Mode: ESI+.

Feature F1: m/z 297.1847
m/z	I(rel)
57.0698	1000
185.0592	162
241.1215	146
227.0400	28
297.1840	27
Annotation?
Composition C20H25O2+; not identified further. Retention 21.3 min.
Fragment ions: 57.0698: C4H9+ | 185.0592: C12H9O2+ (C8H16 lost) | 241.1215: C16H17O2+ (C4H8 lost) | 297.1840: precursor

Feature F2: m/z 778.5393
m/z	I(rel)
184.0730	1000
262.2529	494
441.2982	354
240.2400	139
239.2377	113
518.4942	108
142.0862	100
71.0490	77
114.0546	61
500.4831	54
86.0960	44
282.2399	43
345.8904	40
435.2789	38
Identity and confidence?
Fragments are those of a phosphatidylcholine. Mass fits PC 36:6, C44H76NO8P, as [M+H]+. Retention 20.9 min.
Fragment ions: 71.0490: C4H7O+ | 86.0960: C5H12N+ | 114.0546: C5H8NO2+ | 142.0862: C7H12NO2+ | 184.0730: C5H15NO4P+ | 262.2529: C18H32N+ | 441.2982: C28H41O4+

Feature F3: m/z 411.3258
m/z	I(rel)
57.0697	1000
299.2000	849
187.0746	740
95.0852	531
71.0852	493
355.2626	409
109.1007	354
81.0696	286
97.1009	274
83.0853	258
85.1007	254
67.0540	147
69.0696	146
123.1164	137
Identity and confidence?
Best ion formula, uncertain: C28H43O2+. Retention 21.3 min.
Possible structures for C28H42O2 [M+H]+ (probability): 0.15 2,6-ditert-butyl-4-(3,5-ditert-butyl-4-hydroxyphenyl)phenol, CC(C)(C)c1cc(-c2cc(C(C)(C)C)c(O)c(C(C)(C)C)c2)cc(C(C)(C)C)c1O | 0.12 2,4-ditert-butyl-6-(3,5-ditert-butyl-2-hydroxyphenyl)phenol, CC(C)(C)c1cc(-c2cc(C(C)(C)C)cc(C(C)(C)C)c2O)c(O)c(C(C)(C)C)c1 | 0.73 other
Fragment ions: 57.0697: C4H9+ | 67.0540: C5H7+ | 69.0696: C5H9+ | 71.0852: C5H11+ | 81.0696: C6H9+ | 83.0853: C6H11+ | 85.1007: C6H13+ | 95.0852: C7H11+ | 97.1009: C7H13+ | 109.1007: C8H13+ | 123.1164: C9H15+ | 187.0746: C12H11O2+ | 299.2000: C20H27O2+ (C8H16 lost) | 355.2626: C24H35O2+ (C4H8 lost)

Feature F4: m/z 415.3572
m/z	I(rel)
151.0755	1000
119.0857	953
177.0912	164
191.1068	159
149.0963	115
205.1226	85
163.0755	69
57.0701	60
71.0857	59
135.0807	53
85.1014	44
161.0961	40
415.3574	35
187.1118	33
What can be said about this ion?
Composition C28H47O2+; not identified further. Retention 20.6 min.
Possible structures for C28H46O2 [M+H]+ (probability): 0.13 CC(C)=CCCC(C)CCCC(C)CCCC1(C)CCc2cc(O)c(C)c(C)c2O1 | 0.08 CC(=CCCC(C)CCCC1(C)CCc2c(C)c(O)cc(C)c2O1)CCCC(C)C | 0.07 CC(=CCC1=CC(=O)C(C)=C(C)C1=O)CCCC(C)CCCC(C)CCCC(C)C | 0.72 other
Fragment ions: 57.0701: C4H9+ | 71.0857: C5H11+ | 85.1014: C6H13+ | 119.0857: C9H11+ | 135.0807: C9H11O+ | 149.0963: C10H13O+ | 151.0755: C9H11O2+ | 161.0961: C11H13O+ | 163.0755: C10H11O2+ | 177.0912: C11H13O2+ | 191.1068: C12H15O2+ | 205.1226: C13H17O2+ | 415.3574: precursor

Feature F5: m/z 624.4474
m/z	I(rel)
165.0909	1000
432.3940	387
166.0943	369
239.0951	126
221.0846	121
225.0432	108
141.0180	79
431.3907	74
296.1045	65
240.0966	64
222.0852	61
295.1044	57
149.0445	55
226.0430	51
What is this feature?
C35H62NO8+; most likely C35H58O8 as [M+NH4]+. No structure assigned. Likely class: Prenol lipids. Retention 20.7 min.
Possible structures for C35H58O8 [M+NH4]+ (probability): 0.20 Cc1c(C)c2c(c(C)c1OC1OC(C(=O)O)C(O)C(O)C1O)CCC(C)(CCCC(C)CCCC(C)CCCC(C)C)O2 (in silico) | 0.80 other
Fragment ions: 141.0180: C6H5O4+ | 149.0445: C5H9O5+ | 165.0909: C10H13O2+ | 432.3940: C29H52O2+•

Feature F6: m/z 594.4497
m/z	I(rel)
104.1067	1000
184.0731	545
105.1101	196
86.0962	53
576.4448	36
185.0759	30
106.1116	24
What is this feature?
Level 3: LPC 23:0 | C31H64NO7P | [M+H]+. The spectrum gives chain length, not branching or attachment site. Retention 21.1 min.
Fragment ions: 86.0962: C5H12N+ | 104.1067: C5H14NO+ | 184.0731: C5H15NO4P+

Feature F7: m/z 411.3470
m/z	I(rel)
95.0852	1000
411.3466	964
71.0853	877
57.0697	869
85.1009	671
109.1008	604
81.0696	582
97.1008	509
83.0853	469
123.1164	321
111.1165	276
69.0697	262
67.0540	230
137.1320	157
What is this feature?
Composition C25H47O4+; not identified further. Retention 21.3 min.
Fragment ions: 57.0697: C4H9+ | 67.0540: C5H7+ | 69.0697: C5H9+ | 71.0853: C5H11+ | 81.0696: C6H9+ | 83.0853: C6H11+ | 85.1009: C6H13+ | 95.0852: C7H11+ | 97.1008: C7H13+ | 109.1008: C8H13+ | 111.1165: C8H15+ | 123.1164: C9H15+ | 137.1320: C10H17+ | 411.3466: precursor

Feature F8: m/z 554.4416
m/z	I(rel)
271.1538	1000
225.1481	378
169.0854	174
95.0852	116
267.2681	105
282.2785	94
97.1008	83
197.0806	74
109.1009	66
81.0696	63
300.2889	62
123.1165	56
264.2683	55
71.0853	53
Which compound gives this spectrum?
C32H60NO6+; most likely C32H56O6 as [M+NH4]+. No structure assigned. Retention 21.4 min.
Fragment ions: 71.0853: C5H11+ | 81.0696: C6H9+ | 95.0852: C7H11+ | 97.1008: C7H13+ | 109.1009: C8H13+ | 123.1165: C9H15+ | 169.0854: C9H13O3+ | 197.0806: C10H13O4+ | 225.1481: C13H21O3+ | 264.2683: C18H34N+ | 267.2681: C18H35O+ | 271.1538: C14H23O5+ | 282.2785: C18H36NO+ | 300.2889: C18H38NO2+

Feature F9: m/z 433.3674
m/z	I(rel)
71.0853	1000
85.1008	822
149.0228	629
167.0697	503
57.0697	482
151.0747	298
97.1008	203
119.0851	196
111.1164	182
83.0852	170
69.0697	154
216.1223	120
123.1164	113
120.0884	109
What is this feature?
Composition C28H49O3+; not identified further. Retention 20.8 min.
Possible structures for C28H48O3 [M+H]+ (probability): 0.11 beta-Tocopheryl quinone, CC1=CC(=O)C(C)=C(CCC(C)(O)CCCC(C)CCCC(C)CCCC(C)C)C1=O | 0.11 CC1=C(C)C2(O)OC(C)(CCCC(C)CCCC(C)CCCC(C)C)CCC2=CC1=O | 0.06 gamma-tocopherylquinone, CC1=C(C)C(=O)C(CCC(C)(O)CCCC(C)CCCC(C)CCCC(C)C)=CC1=O | 0.72 other
Fragment ions: 57.0697: C4H9+ | 69.0697: C5H9+ | 71.0853: C5H11+ | 83.0852: C6H11+ | 85.1008: C6H13+ | 97.1008: C7H13+ | 111.1164: C8H15+ | 119.0851: C9H11+ | 123.1164: C9H15+ | 151.0747: C9H11O2+ | 167.0697: C9H11O3+

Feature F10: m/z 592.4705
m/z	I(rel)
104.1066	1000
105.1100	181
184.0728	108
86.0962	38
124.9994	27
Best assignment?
[M+H]+ of LPC O-24:1, C32H66NO6P. Retention 21.0 min.
Fragment ions: 104.1066: C5H14NO+ | 184.0728: C5H15NO4P+

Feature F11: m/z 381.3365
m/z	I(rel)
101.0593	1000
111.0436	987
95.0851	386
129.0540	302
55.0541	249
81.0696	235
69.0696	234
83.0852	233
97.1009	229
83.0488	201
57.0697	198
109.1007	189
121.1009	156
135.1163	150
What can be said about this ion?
Best ion formula, uncertain: C24H45O3+. Retention 21.6 min.
Fragment ions: 55.0541: C4H7+ | 57.0697: C4H9+ | 69.0696: C5H9+ | 81.0696: C6H9+ | 83.0488: C5H7O+ | 83.0852: C6H11+ | 95.0851: C7H11+ | 97.1009: C7H13+ | 101.0593: C5H9O2+ | 109.1007: C8H13+ | 111.0436: C6H7O2+ | 121.1009: C9H13+ | 129.0540: C6H9O3+ | 135.1163: C10H15+

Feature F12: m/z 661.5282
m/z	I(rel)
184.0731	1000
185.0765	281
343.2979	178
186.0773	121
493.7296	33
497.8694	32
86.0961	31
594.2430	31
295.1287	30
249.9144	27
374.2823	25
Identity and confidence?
sphingomyelin; SM 31:1;O2; C36H73N2O6P; [M+H]+. Retention 21.5 min.
Fragment ions: 184.0731: C5H15NO4P+ | 343.2979: C24H39O+

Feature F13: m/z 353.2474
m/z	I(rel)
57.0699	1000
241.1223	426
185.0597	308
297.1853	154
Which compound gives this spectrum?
Composition C24H33O2+; not identified further. Retention 21.3 min.
Fragment ions: 57.0699: C4H9+ | 185.0597: C12H9O2+ (C12H24 lost) | 241.1223: C16H17O2+ (C8H16 lost)

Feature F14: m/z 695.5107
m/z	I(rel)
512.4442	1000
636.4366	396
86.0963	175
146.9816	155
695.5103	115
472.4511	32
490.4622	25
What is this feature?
C37H73N2NaO6P+; most likely C37H73N2O6P as [M+Na]+. No structure assigned. Likely class: Sphingolipids. Retention 20.7 min.
Fragment ions: 86.0963: C5H12N+ | 146.9816: C2H5NaO4P+ | 636.4366: C34H64NNaO6P+ (C3H9N lost) | 695.5103: precursor

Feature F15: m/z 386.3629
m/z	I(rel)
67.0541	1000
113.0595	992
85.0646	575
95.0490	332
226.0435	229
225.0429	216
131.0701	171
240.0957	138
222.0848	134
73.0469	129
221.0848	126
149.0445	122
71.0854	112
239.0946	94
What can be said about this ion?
C23H48NO3+; most likely C23H44O3 as [M+NH4]+. No structure assigned. Retention 21.0 min.
Fragment ions: 67.0541: C5H7+ | 71.0854: C5H11+ | 85.0646: C5H9O+ | 95.0490: C6H7O+ | 113.0595: C6H9O2+ | 131.0701: C6H11O3+

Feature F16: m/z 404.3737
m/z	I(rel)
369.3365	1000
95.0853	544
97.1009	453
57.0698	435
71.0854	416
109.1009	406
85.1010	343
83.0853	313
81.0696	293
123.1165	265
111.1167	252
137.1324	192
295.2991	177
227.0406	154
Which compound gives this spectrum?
C23H46O4, [M+NH4]+: MG 20:0 or an isomer (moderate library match). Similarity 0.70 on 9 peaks. Retention 20.8 min.
Fragment ions: 71.0854: C5H11+ | 81.0696: C6H9+ | 83.0853: C6H11+ | 85.1010: C6H13+ | 95.0853: C7H11+ | 97.1009: C7H13+ | 109.1009: C8H13+ | 123.1165: C9H15+ | 369.3365: C23H45O3+ (H2O + NH3 lost)

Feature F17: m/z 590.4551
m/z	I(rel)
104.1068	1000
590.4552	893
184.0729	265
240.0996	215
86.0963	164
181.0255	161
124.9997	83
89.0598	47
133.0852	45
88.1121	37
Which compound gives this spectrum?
Composition C32H65NO6P+; not identified further. Retention 20.8 min.
Fragment ions: 86.0963: C5H12N+ | 104.1068: C5H14NO+ | 124.9997: C2H6O4P+ | 181.0255: C5H10O5P+ | 184.0729: C5H15NO4P+ | 240.0996: C8H19NO5P+ | 590.4552: precursor

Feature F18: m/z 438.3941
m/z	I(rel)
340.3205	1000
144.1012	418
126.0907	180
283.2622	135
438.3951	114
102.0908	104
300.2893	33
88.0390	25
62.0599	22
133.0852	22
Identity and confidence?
Best ion formula, uncertain: C27H52NO3+. Retention 21.5 min.
Possible structures for C27H51NO3 [M+H]+ (probability): 0.13 CCCCCCCCCCCCCCCC(=O)OCCN1C(C)(C)CC(=O)CC1(C)C (in silico) | 0.87 other
Fragment ions: 102.0908: C5H12NO+ | 126.0907: C7H12NO+ | 144.1012: C7H14NO2+ | 283.2622: C18H35O2+ (C9H17NO lost) | 340.3205: C21H42NO2+ (C6H10O lost) | 438.3951: precursor

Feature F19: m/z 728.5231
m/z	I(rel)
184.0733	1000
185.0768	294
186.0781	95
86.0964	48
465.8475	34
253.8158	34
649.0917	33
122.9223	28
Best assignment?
phosphatidylcholine; PC 32:3; C40H74NO8P; [M+H]+. Retention 21.6 min.
Fragment ions: 86.0964: C5H12N+ | 184.0733: C5H15NO4P+

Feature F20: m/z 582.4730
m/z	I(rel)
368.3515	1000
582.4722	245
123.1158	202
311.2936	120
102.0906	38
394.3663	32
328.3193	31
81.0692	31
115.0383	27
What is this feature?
Composition C34H64NO6+; not identified further. Retention 21.3 min.
Fragment ions: 123.1158: C9H15+ | 311.2936: C20H39O2+ | 368.3515: C23H46NO2+ | 582.4722: precursor

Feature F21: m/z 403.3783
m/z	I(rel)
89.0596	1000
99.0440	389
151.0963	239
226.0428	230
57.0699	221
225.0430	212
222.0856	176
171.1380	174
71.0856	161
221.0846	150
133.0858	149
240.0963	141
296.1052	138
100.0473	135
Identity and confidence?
C24H51O4+; most likely C24H50O4 as [M+H]+. No structure assigned. Retention 20.9 min.
Possible structures for C24H50O4 [M+H]+ (probability): 0.39 2-[2-(2-octadecoxyethoxy)ethoxy]ethanol, CCCCCCCCCCCCCCCCCCOCCOCCOCCO | 0.04 2-(2-methoxy-3-octadecoxypropoxy)ethanol, CCCCCCCCCCCCCCCCCCOCC(COCCO)OC | 0.04 1-[2-[2-(2-nonoxyethoxy)ethoxy]ethoxy]nonane, CCCCCCCCCOCCOCCOCCOCCCCCCCCC | 0.03 CCCCCCCCCCCCOCCOCCOCCOC(C)CC(C)C | 0.03 1-[2-[2-(2-octoxyethoxy)ethoxy]ethoxy]decane, CCCCCCCCCCOCCOCCOCCOCCCCCCCC | 0.47 other
Fragment ions: 57.0699: C4H9+ | 71.0856: C5H11+ | 99.0440: C5H7O2+ | 151.0963: C6H15O4+ | 171.1380: C10H19O2+

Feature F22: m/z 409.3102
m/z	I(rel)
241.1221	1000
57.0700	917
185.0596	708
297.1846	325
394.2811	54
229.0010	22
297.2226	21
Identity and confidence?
Composition C28H41O2+; not identified further. Retention 21.3 min.
Fragment ions: 57.0700: C4H9+ | 185.0596: C12H9O2+ | 241.1221: C16H17O2+ (C12H24 lost) | 297.1846: C20H25O2+ (C8H16 lost)

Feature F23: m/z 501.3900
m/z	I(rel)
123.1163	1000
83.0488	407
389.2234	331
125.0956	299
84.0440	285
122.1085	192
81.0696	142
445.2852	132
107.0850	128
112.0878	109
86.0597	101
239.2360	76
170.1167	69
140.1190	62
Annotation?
Composition C27H53N2O6+; not identified further. This ion alone may not settle the call. Retention 21.0 min.
Fragment ions: 81.0696: C6H9+ | 83.0488: C5H7O+ | 84.0440: C4H6NO+ | 86.0597: C4H8NO+ | 107.0850: C8H11+ | 123.1163: C9H15+ | 125.0956: C8H13O+ | 170.1167: C9H16NO2+ | 239.2360: C16H31O+

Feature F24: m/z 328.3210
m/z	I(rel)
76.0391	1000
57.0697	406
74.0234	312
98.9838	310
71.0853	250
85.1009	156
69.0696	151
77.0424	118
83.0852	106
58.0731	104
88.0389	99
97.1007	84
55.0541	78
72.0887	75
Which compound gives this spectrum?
C20H42NO2+; most likely C20H41NO2 as [M+H]+. No structure assigned. Likely class: Carboxylic acids and derivatives. Retention 21.2 min.
Fragment ions: 55.0541: C4H7+ | 57.0697: C4H9+ | 69.0696: C5H9+ | 71.0853: C5H11+ | 74.0234: C2H4NO2+ | 76.0391: C2H6NO2+ | 83.0852: C6H11+ | 85.1009: C6H13+ | 88.0389: C3H6NO2+ | 97.1007: C7H13+

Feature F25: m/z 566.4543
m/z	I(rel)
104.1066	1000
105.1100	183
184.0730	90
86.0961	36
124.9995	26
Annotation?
Composition C30H65NO6P+; not identified further. Likely class: Glycerophospholipids. Retention 21.1 min.
Fragment ions: 104.1066: C5H14NO+ | 184.0730: C5H15NO4P+

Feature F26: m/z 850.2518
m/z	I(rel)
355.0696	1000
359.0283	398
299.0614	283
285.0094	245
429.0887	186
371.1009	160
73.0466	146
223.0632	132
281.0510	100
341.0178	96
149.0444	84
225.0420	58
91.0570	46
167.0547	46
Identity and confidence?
No confident match or formula. Retention 21.4 min.

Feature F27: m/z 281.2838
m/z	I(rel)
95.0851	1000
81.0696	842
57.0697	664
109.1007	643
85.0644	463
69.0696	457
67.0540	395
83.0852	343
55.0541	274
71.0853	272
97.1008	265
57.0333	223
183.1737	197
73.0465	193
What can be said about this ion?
Composition C19H37O+; not identified further. Retention 20.6 min.
Fragment ions: 55.0541: C4H7+ | 57.0333: C3H5O+ | 57.0697: C4H9+ | 67.0540: C5H7+ | 69.0696: C5H9+ | 71.0853: C5H11+ | 81.0696: C6H9+ | 83.0852: C6H11+ (C13H26O lost) | 85.0644: C5H9O+ (C14H28 lost) | 95.0851: C7H11+ (C12H26O lost) | 97.1008: C7H13+ (C12H24O lost) | 109.1007: C8H13+ (C11H24O lost) | 183.1737: C12H23O+ (C7H14 lost)

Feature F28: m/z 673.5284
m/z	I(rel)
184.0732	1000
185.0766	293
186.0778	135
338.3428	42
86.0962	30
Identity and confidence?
Lipid: SM 32:2;O2 (C37H73N2O6P, [M+H]+). Sum composition; the individual chains are not resolved. Retention 20.7 min.
Fragment ions: 184.0732: C5H15NO4P+

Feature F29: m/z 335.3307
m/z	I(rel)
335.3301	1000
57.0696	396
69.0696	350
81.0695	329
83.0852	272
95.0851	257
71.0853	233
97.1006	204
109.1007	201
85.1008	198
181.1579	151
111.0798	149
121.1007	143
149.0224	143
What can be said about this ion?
Best ion formula, uncertain: C23H43O+. Retention 21.3 min.
Fragment ions: 57.0696: C4H9+ | 69.0696: C5H9+ | 71.0853: C5H11+ | 81.0695: C6H9+ | 83.0852: C6H11+ | 85.1008: C6H13+ | 95.0851: C7H11+ | 97.1006: C7H13+ | 109.1007: C8H13+ | 111.0798: C7H11O+ | 121.1007: C9H13+ | 181.1579: C12H21O+ (C11H22 lost) | 335.3301: precursor

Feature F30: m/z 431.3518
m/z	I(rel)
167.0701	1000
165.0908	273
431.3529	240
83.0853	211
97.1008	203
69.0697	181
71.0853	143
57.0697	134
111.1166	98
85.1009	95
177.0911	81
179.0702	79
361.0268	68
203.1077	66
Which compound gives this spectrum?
Composition C28H47O3+; not identified further. Retention 20.7 min.
Possible structures for C28H46O3 [M+H]+ (probability): 0.11 CC(=CCC1=C(O)C(C)=C(C)C(=O)C1=O)CCCC(C)CCCC(C)CCCC(C)C | 0.06 CC1=C(C)C2=C(CCC(C)(CCCC(C)CCCC(C)CCCC(C)C)O2)C(=O)C1=O | 0.03 COC1=C(CC=C(C)CCCC(C)CCCC(C)CCCC(C)C)C(=O)C(C)=CC1=O | 0.03 Cc1c(O)cc2c(c1C=O)OC(C)(CCCC(C)CCCC(C)CCCC(C)C)CC2 | 0.03 COC1=CC(=O)C(C)=C(CC=C(C)CCCC(C)CCCC(C)CCCC(C)C)C1=O (in silico) | 0.74 other
Fragment ions: 57.0697: C4H9+ | 69.0697: C5H9+ | 71.0853: C5H11+ | 83.0853: C6H11+ | 85.1009: C6H13+ | 97.1008: C7H13+ | 111.1166: C8H15+ | 165.0908: C10H13O2+ | 167.0701: C9H11O3+ | 177.0911: C11H13O2+ | 179.0702: C10H11O3+ | 431.3529: precursor

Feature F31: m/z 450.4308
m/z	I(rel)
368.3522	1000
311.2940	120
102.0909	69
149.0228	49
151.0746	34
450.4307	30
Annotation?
Composition C29H56NO2+; not identified further. Retention 20.9 min.
Fragment ions: 102.0909: C5H12NO+ | 311.2940: C20H39O2+ (C9H17N lost) | 368.3522: C23H46NO2+ (C6H10 lost) | 450.4307: precursor

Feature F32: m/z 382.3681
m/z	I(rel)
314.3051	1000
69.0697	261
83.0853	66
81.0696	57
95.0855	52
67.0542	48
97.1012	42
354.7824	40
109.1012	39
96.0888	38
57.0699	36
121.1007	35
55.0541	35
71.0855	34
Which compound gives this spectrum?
Composition C24H48NO2+; not identified further. Retention 20.7 min.
Fragment ions: 67.0542: C5H7+ | 69.0697: C5H9+ | 81.0696: C6H9+ | 83.0853: C6H11+ | 95.0855: C7H11+ | 97.1012: C7H13+ | 314.3051: C19H40NO2+ (C5H8 lost)

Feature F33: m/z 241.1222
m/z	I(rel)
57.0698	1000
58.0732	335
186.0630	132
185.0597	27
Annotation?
Composition C16H17O2+; not identified further. Possibly formed in the source. Retention 21.4 min.
Fragment ions: 57.0698: C4H9+ (C12H8O2 lost)

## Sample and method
Source: Homo sapiens
Acquired on: Orbitrap Eclipse
Study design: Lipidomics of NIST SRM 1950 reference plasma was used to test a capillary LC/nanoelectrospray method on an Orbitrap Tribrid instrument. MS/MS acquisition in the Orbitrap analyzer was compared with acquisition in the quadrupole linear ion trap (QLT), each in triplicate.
This injection: material: plasma (NIST SRM 1950 reference material)
Study: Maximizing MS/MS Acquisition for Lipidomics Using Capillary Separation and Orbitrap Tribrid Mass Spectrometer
